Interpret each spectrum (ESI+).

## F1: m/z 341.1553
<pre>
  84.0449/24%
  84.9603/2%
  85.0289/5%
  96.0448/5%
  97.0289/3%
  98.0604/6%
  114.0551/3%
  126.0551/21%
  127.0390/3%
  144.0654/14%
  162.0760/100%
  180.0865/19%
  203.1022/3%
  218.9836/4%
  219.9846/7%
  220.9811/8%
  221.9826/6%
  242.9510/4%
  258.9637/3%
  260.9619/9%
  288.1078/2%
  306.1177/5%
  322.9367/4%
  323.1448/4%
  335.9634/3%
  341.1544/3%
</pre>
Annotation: Ion C12H25N2O9+, likely [M+H]+ of C12H24N2O9; structure open. Confidence 0.98. RT 0.5 min.

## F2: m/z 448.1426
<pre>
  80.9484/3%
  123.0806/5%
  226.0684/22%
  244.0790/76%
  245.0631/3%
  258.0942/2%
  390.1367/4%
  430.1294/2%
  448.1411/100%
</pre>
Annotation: Level 3: related to the [M+Na]+ ion of N-Acetylmuramic Acid, CC(=O)NC1C(O)OC(CO)C(O)C1OC(C)C(=O)O, with +C5H8O4 (+132.0423 Da). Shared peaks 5, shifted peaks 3. Likely C16H27NO12, observed as [M+Na]+. The scaffold is a hypothesis. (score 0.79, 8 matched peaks). RT 0.8 min.

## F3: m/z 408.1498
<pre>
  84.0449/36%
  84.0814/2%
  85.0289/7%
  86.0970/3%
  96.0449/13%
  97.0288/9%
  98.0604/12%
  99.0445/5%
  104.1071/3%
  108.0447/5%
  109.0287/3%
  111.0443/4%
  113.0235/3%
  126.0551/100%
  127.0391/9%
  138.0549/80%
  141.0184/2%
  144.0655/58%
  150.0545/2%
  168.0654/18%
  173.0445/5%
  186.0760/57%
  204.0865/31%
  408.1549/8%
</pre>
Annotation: Main product ions: 138.0549 C7H8NO2+, 126.0551 C6H8NO2+. The ion is C16H26NO11+. Class: Organooxygen compounds. Confidence 0.99. RT 0.9 min.

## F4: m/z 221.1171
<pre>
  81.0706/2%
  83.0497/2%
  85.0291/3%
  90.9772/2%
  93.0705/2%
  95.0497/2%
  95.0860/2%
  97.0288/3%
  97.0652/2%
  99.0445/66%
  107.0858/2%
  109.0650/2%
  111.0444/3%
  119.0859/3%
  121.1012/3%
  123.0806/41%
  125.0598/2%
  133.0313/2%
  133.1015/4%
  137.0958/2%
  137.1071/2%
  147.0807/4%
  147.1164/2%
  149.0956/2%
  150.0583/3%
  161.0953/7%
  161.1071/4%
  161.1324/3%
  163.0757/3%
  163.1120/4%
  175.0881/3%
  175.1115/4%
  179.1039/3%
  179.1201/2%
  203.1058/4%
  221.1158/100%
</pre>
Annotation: No confident match or formula. RT 0.9 min.

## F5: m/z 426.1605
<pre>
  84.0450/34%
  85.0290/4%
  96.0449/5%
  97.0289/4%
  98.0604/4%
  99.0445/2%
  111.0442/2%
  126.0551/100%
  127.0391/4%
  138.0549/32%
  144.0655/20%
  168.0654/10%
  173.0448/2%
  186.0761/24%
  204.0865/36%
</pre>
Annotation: Main product ions: 204.0865 C8H14NO5+, 186.0761 C8H12NO4+, 144.0655 C6H10NO3+, 138.0549 C7H8NO2+, 126.0551 C6H8NO2+, 84.0450 C4H6NO+. The ion is C16H28NO12+. Class: Organooxygen compounds. Confidence 1.00. RT 0.9 min.

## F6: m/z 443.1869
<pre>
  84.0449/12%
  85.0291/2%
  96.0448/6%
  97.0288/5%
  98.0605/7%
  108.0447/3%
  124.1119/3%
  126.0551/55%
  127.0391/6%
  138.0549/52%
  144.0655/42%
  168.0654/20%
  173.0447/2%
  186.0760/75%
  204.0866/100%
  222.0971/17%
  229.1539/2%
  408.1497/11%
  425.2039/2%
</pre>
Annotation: Fragments: 204.0866 C8H14NO5+, 186.0760 C8H12NO4+. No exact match. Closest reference: (NAG)(MUR)-None, CC(=O)NC1C(OC2C(CO)OC(O)C(N)C2OC(C)C(=O)O)OC(CO)C(O)C1O ([M+H]+ 455.1872), shifted by -12.0000 (-C). (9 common, 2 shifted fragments) Ion C16H31N2O12+, neutral C16H30N2O12. Treat the relationship as a lead only. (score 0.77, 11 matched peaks). RT 0.9 min.

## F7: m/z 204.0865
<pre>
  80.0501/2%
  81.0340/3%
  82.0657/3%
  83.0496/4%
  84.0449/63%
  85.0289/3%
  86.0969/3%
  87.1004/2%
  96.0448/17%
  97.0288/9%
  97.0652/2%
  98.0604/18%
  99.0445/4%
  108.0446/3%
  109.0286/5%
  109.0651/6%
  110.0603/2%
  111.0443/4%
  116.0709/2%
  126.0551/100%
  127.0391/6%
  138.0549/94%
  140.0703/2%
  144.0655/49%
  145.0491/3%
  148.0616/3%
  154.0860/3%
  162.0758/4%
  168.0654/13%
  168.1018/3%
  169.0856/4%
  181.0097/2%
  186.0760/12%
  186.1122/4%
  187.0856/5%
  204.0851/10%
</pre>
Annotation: The ion is C8H14NO5+. Class: Organooxygen compounds. Confidence 1.00. RT 0.9 min.

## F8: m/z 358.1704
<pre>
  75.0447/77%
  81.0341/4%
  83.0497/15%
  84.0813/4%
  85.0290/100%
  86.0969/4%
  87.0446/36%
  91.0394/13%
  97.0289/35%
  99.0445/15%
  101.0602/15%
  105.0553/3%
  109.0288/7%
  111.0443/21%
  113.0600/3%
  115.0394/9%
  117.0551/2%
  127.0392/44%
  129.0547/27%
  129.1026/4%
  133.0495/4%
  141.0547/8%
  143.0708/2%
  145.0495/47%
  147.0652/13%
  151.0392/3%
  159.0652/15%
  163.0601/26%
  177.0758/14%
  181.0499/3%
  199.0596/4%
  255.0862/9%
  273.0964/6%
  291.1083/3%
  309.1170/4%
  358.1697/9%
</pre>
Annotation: Fragments: 145.0495 C6H9O4+, 85.0290 C4H5O2+, 75.0447 C3H7O2+. Ion C13H28NO10+, likely [M+NH4]+ of C13H24O10; structure open. Class: Organooxygen compounds. Confidence 1.00. RT 1.0 min.

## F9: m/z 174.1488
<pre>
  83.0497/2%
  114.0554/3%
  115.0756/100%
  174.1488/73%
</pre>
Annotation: The ion is C9H20NO2+. Confidence 1.00. RT 1.0 min.
Ranked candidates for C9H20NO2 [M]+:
  [(2R)-2-hydroxy-4-oxohexyl]-trimethylazanium, CCC(=O)CC(O)C[N+](C)(C)C (17%)
  Butyrylcholine, CCCC(=O)OCC[N+](C)(C)C (5%)
  something else (78%)

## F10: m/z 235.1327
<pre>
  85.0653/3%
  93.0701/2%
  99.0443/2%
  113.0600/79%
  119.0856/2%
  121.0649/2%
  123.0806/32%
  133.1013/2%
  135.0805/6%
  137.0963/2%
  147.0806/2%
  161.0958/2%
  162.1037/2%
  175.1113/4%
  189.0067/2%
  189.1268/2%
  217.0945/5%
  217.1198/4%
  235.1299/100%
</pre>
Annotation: No confident match or formula. RT 1.9 min.

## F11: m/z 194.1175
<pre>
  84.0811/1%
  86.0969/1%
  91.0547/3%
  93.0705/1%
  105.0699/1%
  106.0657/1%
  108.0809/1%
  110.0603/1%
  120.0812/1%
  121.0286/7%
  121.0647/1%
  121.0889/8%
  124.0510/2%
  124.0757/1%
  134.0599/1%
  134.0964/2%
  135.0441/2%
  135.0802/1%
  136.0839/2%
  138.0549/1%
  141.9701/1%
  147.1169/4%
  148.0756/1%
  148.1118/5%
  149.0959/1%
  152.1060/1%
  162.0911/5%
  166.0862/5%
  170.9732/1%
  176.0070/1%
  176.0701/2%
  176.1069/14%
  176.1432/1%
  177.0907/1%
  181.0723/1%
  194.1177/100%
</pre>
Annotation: Ion C11H16NO2+, likely [M+H]+ of C11H15NO2; structure open. Confidence 0.84. RT 1.9 min.

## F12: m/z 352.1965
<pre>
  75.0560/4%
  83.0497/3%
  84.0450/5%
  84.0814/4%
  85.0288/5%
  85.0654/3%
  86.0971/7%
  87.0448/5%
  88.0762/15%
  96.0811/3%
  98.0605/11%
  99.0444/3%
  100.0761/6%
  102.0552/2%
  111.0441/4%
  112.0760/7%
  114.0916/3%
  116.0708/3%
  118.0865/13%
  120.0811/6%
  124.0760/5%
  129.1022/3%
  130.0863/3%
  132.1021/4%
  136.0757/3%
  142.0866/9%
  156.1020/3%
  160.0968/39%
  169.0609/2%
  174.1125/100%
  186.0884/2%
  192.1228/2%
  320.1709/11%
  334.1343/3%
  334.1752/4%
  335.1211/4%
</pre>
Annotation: Assigned ions: 174.1125 C8H16NO3+, 160.0968 C7H14NO3+, 118.0865 C5H12NO2+, 88.0762 C4H10NO+. Ion C15H30NO8+, likely [M+H]+ of C15H29NO8; structure open. Class: Organooxygen compounds. Confidence 0.96. RT 2.0 min.

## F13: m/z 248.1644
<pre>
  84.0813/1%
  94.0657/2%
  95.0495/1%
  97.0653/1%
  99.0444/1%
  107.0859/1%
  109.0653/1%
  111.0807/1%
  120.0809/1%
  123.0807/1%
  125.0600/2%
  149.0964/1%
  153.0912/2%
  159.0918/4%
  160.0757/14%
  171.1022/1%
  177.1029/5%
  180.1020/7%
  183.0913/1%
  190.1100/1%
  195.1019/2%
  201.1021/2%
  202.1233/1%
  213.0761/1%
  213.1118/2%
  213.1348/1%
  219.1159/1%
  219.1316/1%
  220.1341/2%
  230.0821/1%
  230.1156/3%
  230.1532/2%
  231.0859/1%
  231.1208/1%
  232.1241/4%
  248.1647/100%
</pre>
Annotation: The ion is C15H22NO2+. Confidence 0.98. RT 2.0 min.

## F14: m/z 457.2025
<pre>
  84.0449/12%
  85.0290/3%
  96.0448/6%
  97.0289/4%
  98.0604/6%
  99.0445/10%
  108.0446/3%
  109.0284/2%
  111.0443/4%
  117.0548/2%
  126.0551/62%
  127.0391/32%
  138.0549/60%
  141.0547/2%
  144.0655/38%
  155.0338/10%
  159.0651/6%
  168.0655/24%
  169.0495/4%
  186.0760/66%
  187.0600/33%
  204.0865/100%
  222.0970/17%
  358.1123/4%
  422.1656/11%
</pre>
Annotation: Ion C17H33N2O12+, likely [M+NH4]+ of C17H29NO12; structure open. Class: Organooxygen compounds. Confidence 0.93. RT 2.1 min.

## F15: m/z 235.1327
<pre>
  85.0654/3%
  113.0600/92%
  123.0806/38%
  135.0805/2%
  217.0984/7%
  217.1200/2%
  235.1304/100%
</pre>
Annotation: Not annotated. RT 2.1 min.

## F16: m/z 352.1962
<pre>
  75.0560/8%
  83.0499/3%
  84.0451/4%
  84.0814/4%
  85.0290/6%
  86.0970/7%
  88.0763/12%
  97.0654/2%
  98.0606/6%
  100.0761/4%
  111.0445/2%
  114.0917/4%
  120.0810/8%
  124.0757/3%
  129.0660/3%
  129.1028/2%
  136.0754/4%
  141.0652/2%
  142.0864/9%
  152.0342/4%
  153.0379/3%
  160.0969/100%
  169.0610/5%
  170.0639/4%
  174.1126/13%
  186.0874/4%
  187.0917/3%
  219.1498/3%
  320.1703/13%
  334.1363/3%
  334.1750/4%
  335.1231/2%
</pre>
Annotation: Main product ions: 320.1703 C14H26NO7+, 174.1126 C8H16NO3+, 160.0969 C7H14NO3+, 142.0864 C7H12NO2+, 120.0810 C8H10N+, 88.0763 C4H10NO+. Ion C15H30NO8+, likely [M+H]+ of C15H29NO8; structure open. Class: Organooxygen compounds. Confidence 0.93. RT 2.4 min.

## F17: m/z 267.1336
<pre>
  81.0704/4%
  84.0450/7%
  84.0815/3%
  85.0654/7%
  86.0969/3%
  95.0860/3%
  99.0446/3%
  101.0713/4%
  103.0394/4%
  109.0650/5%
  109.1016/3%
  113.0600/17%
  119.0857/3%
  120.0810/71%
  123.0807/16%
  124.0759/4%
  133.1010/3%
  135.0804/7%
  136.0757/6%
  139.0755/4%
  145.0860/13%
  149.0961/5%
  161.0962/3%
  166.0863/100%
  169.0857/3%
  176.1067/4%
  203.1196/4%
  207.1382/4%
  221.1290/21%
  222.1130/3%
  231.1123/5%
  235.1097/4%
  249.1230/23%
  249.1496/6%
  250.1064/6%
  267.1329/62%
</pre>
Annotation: Assigned ions: 166.0863 C9H12NO2+, 120.0810 C8H10N+. Ion C13H19N2O4+, likely [M+H]+ of C13H18N2O4; structure open. Class: Carboxylic acids and derivatives. Confidence 0.99. RT 2.5 min.

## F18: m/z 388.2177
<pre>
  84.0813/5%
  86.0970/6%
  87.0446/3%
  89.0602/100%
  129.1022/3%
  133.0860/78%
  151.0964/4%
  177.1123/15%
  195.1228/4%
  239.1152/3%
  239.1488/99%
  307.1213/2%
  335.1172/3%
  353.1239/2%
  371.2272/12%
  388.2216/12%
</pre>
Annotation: Ion C15H34NO10+, likely [M+NH4]+ of C15H30O10; structure open. Confidence 0.93. RT 2.7 min.

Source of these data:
Source given for the study: environmental samples
Mass spectrometer: Q Exactive
Material: seawater dissolved organic matter
Extract: PPL solid-phase extraction
Project: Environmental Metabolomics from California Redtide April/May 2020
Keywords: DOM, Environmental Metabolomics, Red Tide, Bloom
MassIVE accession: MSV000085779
